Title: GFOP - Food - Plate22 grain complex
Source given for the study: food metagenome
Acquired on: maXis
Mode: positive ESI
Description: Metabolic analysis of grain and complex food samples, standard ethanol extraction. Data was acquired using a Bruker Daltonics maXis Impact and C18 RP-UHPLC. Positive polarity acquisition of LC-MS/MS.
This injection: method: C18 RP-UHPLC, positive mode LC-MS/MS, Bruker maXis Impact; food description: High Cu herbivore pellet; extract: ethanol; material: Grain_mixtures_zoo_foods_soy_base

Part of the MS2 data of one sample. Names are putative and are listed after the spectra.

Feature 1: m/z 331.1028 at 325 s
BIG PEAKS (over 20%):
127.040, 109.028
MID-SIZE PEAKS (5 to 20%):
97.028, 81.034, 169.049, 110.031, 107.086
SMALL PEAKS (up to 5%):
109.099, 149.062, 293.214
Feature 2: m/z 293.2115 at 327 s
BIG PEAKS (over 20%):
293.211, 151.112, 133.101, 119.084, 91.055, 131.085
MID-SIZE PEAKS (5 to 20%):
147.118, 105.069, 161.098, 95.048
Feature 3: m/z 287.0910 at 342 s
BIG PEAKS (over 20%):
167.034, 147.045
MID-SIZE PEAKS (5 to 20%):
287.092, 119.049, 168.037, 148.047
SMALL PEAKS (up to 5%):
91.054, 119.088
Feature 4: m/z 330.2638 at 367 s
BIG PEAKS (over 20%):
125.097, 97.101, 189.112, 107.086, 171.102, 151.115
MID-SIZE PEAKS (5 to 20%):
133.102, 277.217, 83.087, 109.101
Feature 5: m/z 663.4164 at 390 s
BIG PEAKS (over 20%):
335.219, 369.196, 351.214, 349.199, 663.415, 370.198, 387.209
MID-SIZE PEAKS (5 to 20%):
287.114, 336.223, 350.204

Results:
1 (331.1028): The ion is C14H19O9+.
Peaks:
  81.034 C5H5O+
  97.028 C5H5O2+
  107.086 C8H11+
  109.028 C6H5O2+
  127.040 C6H7O3+
  169.049 C8H9O4+
Structure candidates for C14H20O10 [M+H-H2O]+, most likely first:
  CC(=O)OCC1OC(O)C(OC(C)=O)C(OC(C)=O)C1OC(C)=O 0.18
  not listed 0.82
2 (293.2115): The ion is C18H29O3+.
Peaks:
  91.055 C7H7+
  95.048 C6H7O+
  105.069 C8H9+
  131.085 C10H11+
  133.101 C10H13+
  147.118 C11H15+
  151.112 C10H15O+
  293.211 precursor
Structure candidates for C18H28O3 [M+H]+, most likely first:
  FA 18:4+1O, CCC=CCC1C(=O)C=CC1CCCCCCCC(=O)O 0.06
  10-OPDA, CCC=CCC1C=CC(=O)C1CCCCCCCC(=O)O 0.05
  not listed 0.89
3 (287.0910): C16H14O5, seen as [M+H]+. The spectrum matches Sakuranetin, COc1cc(O)c2c(c1)OC(c1ccc(O)cc1)CC2=O (MSI level 2). Isomers are not excluded.
Peaks:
  91.054 C7H7+ benzyl/tropylium
  119.049 C8H7O+
  147.045 C9H7O2+
  167.034 C8H7O4+
  287.092 precursor
4 (330.2638): The ion is C18H36NO4+.
Peaks:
  97.101 C7H13+
  107.086 C8H11+
  109.101 C8H13+
  125.097 C8H13O+
  133.102 C10H13+
  171.102 C9H15O3+
  189.112 C9H17O4+
  277.217 C18H29O2+
Structure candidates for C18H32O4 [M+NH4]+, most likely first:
  9-[(Z)-non-2-enoxy]-9-oxononanoic acid, CCCCCCC=CCOC(=O)CCCCCCCC(=O)O 0.49
  not listed 0.51
5 (663.4164): Not annotated.
